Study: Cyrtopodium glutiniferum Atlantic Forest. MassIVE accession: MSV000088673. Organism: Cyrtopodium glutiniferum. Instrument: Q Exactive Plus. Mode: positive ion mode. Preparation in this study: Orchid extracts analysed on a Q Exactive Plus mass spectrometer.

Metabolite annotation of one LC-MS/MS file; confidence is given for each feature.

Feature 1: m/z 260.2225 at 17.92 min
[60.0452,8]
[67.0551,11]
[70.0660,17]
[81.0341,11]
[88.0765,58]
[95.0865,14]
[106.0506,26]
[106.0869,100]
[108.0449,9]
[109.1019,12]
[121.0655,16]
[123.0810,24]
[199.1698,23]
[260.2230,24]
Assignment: C14H30NO3+; most likely C14H29NO3 as [M+H]+. No structure assigned. Class: Fatty Acyls. Confidence 0.93.
Chance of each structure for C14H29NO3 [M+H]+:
  N,N-bis(2-hydroxyethyl)decanamide, CCCCCCCCCC(=O)N(CCO)CCO 0.30
  2-(2-hydroxyethylamino)ethyl decanoate, CCCCCCCCCC(=O)OCCNCCO 0.12
  not listed 0.58
Peaks:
  60.0452 C2H6NO+
  67.0551 C5H7+
  70.0660 C4H8N+
  81.0341 C5H5O+
  88.0765 C4H10NO+
  95.0865 C7H11+
  106.0506 C3H8NO3+
  106.0869 C4H12NO2+
  109.1019 C8H13+
  121.0655 C8H9O+
  123.0810 C8H11O+
  199.1698 C12H23O2+
  260.2230 C14H30NO3+ precursor

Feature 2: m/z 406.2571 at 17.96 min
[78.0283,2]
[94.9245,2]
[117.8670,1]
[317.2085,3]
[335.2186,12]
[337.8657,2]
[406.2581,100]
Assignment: No annotation.

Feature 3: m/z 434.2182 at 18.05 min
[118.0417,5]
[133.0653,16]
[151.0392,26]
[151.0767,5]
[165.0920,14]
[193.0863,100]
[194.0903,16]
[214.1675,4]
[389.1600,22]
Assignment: C23H32NO7+; most likely C23H28O7 as [M+NH4]+. No structure assigned. Confidence 0.96.
Chance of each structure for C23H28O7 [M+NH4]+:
  C=CCc1cc(OC)c(OC(C)C(OC(C)=O)c2ccc(O)c(OC)c2)c(OC)c1 0.06
  C=CCc1cc(OC)c(OC(C)C(=O)c2cc(OC)c(OC)c(OC)c2)c(OC)c1 0.04
  not listed 0.90
Peaks:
  133.0653 C9H9O+
  151.0392 C8H7O3+
  151.0767 C9H11O2+
  165.0920 C10H13O2+
  193.0863 C11H13O3+

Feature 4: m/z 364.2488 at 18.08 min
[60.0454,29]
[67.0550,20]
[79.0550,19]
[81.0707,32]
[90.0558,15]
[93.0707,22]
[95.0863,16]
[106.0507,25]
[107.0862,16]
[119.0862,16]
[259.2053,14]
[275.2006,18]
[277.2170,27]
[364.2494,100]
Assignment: The ion is C21H34NO4+. Class: Carboxylic acids and derivatives. Confidence 1.00.
Peaks:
  60.0454 C2H6NO+
  67.0550 C5H7+
  79.0550 C6H7+
  81.0707 C6H9+
  90.0558 C3H8NO2+
  93.0707 C7H9+
  95.0863 C7H11+
  106.0507 C3H8NO3+
  107.0862 C8H11+
  119.0862 C9H11+
  277.2170 C18H29O2+
  364.2494 C21H34NO4+ precursor

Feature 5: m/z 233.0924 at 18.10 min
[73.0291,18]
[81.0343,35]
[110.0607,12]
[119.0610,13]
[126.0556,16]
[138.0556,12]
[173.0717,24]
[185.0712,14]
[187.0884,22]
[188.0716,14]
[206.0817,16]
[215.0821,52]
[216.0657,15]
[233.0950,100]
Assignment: Unassigned.

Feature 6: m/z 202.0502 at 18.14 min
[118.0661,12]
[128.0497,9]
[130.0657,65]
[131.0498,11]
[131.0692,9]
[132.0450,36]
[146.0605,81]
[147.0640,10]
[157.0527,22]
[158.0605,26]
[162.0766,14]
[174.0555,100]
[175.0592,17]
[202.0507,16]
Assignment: The ion is C11H8NO3+. Confidence 1.00.
Peaks:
  118.0661 C8H8N+
  128.0497 C9H6N+
  130.0657 C9H8N+
  131.0498 C9H7O+
  132.0450 C8H6NO+
  146.0605 C9H8NO+
  157.0527 C10H7NO+•
  158.0605 C10H8NO+
  174.0555 C10H8NO2+
  202.0507 C11H8NO3+ precursor

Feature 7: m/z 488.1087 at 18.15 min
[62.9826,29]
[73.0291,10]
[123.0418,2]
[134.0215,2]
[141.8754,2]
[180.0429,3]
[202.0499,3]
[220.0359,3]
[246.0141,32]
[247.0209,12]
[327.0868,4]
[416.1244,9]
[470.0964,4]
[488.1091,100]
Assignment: Unknown.

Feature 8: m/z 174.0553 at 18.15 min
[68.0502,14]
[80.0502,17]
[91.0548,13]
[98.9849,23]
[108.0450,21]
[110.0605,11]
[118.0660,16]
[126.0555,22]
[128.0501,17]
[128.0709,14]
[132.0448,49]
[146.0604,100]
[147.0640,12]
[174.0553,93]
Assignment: The ion is C10H8NO2+. Confidence 1.00.
Peaks:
  91.0548 C7H7+
  108.0450 C6H6NO+
  118.0660 C8H8N+
  128.0501 C9H6N+
  132.0448 C8H6NO+
  146.0604 C9H8NO+
  174.0553 C10H8NO2+ precursor

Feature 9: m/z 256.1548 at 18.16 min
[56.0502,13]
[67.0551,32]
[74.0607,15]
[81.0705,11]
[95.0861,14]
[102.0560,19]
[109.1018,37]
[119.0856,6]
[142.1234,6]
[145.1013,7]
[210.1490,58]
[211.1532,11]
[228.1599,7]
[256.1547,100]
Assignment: The ion is C13H22NO4+. Class: Carboxylic acids and derivatives. Confidence 0.99.
Peaks:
  56.0502 C3H6N+
  67.0551 C5H7+
  74.0607 C3H8NO+
  81.0705 C6H9+
  95.0861 C7H11+
  102.0560 C4H8NO2+
  109.1018 C8H13+
  119.0856 C9H11+
  142.1234 C8H16NO+
  145.1013 C11H13+
  210.1490 C12H20NO2+
  228.1599 C12H22NO3+
  256.1547 C13H22NO4+ precursor

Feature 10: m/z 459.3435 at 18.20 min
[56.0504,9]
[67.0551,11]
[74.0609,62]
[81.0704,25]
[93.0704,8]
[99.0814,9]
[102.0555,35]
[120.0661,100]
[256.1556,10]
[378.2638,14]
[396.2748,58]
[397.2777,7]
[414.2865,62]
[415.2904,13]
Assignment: C24H47N2O6+; most likely C24H43NO6 as [M+NH4]+. No structure assigned. Confidence 0.95.
Peaks:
  56.0504 C3H6N+
  67.0551 C5H7+
  74.0609 C3H8NO+
  81.0704 C6H9+
  93.0704 C7H9+
  99.0814 C6H11O+
  102.0555 C4H8NO2+
  120.0661 C4H10NO3+
  256.1556 C13H22NO4+
  414.2865 C22H40NO6+

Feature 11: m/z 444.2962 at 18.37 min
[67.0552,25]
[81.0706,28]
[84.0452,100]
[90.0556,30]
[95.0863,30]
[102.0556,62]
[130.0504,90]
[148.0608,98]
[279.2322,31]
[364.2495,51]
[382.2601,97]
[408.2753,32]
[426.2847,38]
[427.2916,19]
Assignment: C23H42NO7+; most likely C23H41NO7 as [M+H]+. No structure assigned. Confidence 0.97.
Chance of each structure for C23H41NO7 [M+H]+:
  2-(17-carboxyheptadecanoylamino)pentanedioic acid, O=C(O)CCCCCCCCCCCCCCCCC(=O)NC(CCC(=O)O)C(=O)O 0.10
  not listed 0.90
Peaks:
  67.0552 C5H7+
  81.0706 C6H9+
  84.0452 C4H6NO+
  90.0556 C3H8NO2+
  95.0863 C7H11+
  102.0556 C4H8NO2+
  130.0504 C5H8NO3+
  148.0608 C5H10NO4+
  364.2495 C21H34NO4+
  382.2601 C21H36NO5+

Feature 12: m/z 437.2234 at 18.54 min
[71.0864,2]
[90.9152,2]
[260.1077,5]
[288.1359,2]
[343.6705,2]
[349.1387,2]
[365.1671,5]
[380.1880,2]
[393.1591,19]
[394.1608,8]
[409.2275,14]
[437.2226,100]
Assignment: Not annotated.

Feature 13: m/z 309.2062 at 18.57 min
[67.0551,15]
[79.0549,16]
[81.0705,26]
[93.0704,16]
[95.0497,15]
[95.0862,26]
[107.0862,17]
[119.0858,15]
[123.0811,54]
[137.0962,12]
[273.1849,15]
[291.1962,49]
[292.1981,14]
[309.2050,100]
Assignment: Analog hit: FA 18:3;O2 | [M+H-H2O]+ | delta +15.9949 | +O. That gives C18H29O4+. The link is tentative.
Peaks:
  67.0551 C5H7+
  79.0549 C6H7+
  81.0705 C6H9+
  93.0704 C7H9+
  95.0497 C6H7O+
  95.0862 C7H11+
  107.0862 C8H11+
  119.0858 C9H11+
  123.0811 C8H11O+
  137.0962 C9H13O+
  291.1962 C18H27O3+
  309.2050 C18H29O4+ precursor

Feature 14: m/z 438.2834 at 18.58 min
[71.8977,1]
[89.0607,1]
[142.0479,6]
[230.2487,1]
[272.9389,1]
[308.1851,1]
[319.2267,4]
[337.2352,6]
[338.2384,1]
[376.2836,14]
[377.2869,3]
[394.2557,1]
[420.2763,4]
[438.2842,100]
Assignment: C22H41NNaO6+; most likely C22H41NO6 as [M+Na]+. No structure assigned. Confidence 0.99.
Chance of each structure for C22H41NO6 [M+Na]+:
  CC(O)C(NC(=O)CCCCCCCC1OC1CCCCCCCCO)C(=O)O (in silico) 0.07
  CC(O)C(NC(=O)CCCCCCCCCCCCCCCCC(=O)O)C(=O)O (in silico) 0.06
  not listed 0.87
Peaks:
  142.0479 C4H9NNaO3+
  230.2487 C14H32NO+
  308.1851 C15H27NNaO4+
  319.2267 C18H32NaO3+
  376.2836 C21H39NNaO3+
  438.2842 C22H41NNaO6+ precursor

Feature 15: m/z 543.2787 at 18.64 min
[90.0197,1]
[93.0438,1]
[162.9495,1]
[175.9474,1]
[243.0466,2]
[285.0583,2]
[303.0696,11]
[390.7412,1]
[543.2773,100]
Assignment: C25H44NaO11+; most likely C25H44O11 as [M+Na]+. No structure assigned. This ion alone may not settle the call. Confidence 0.93.
Peaks:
  162.9495 CNaO8+
  303.0696 C10H16NaO9+
  543.2773 C25H44NaO11+ precursor

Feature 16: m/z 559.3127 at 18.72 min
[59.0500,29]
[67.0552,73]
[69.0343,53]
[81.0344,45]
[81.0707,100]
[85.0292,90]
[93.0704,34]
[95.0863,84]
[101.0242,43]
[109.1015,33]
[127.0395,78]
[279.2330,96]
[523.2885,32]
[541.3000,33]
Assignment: The ion is C28H47O11+. Confidence 0.96.
Peaks:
  59.0500 C3H7O+
  67.0552 C5H7+
  69.0343 C4H5O+
  81.0344 C5H5O+
  81.0707 C6H9+
  85.0292 C4H5O2+
  93.0704 C7H9+
  95.0863 C7H11+
  101.0242 C4H5O3+
  109.1015 C8H13+
  127.0395 C6H7O3+
  279.2330 C18H31O2+

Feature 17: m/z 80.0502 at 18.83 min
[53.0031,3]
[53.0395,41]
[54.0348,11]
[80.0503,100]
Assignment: Not annotated.

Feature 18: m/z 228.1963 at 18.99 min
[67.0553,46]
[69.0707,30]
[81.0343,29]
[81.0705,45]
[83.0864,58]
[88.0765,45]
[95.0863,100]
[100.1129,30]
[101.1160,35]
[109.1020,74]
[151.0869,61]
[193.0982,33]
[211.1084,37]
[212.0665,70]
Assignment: The ion is C13H26NO2+. Confidence 0.96.
Peaks:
  67.0553 C5H7+
  69.0707 C5H9+
  81.0343 C5H5O+
  81.0705 C6H9+
  83.0864 C6H11+
  88.0765 C4H10NO+
  95.0863 C7H11+
  100.1129 C6H14N+
  109.1020 C8H13+

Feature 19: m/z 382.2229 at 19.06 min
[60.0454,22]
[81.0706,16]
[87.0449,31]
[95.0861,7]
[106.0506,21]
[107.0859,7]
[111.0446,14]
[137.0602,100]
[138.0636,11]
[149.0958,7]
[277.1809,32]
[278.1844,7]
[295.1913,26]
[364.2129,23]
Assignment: The ion is C20H32NO6+. Confidence 0.99.
Peaks:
  60.0454 C2H6NO+
  81.0706 C6H9+
  87.0449 C4H7O2+
  95.0861 C7H11+
  106.0506 C3H8NO3+
  107.0859 C8H11+
  111.0446 C6H7O2+
  137.0602 C8H9O2+
  277.1809 C17H25O3+
  295.1913 C17H27O4+
  364.2129 C20H30NO5+

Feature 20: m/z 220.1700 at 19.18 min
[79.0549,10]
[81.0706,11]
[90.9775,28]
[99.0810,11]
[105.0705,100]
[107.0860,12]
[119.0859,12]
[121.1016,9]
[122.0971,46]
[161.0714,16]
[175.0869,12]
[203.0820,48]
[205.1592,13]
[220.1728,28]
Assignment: C14H22NO+; most likely C14H21NO as [M+H]+. No structure assigned. Class: Fatty Acyls. Confidence 0.95.
Chance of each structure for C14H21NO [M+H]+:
  Phenylethylamide 219.2, CCCCCC(=O)NCCc1ccccc1 0.13
  not listed 0.87
Peaks:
  79.0549 C6H7+
  81.0706 C6H9+
  99.0810 C6H11O+
  105.0705 C8H9+
  107.0860 C8H11+
  119.0859 C9H11+
  121.1016 C9H13+
  122.0971 C8H12N+
  220.1728 C14H22NO+ precursor
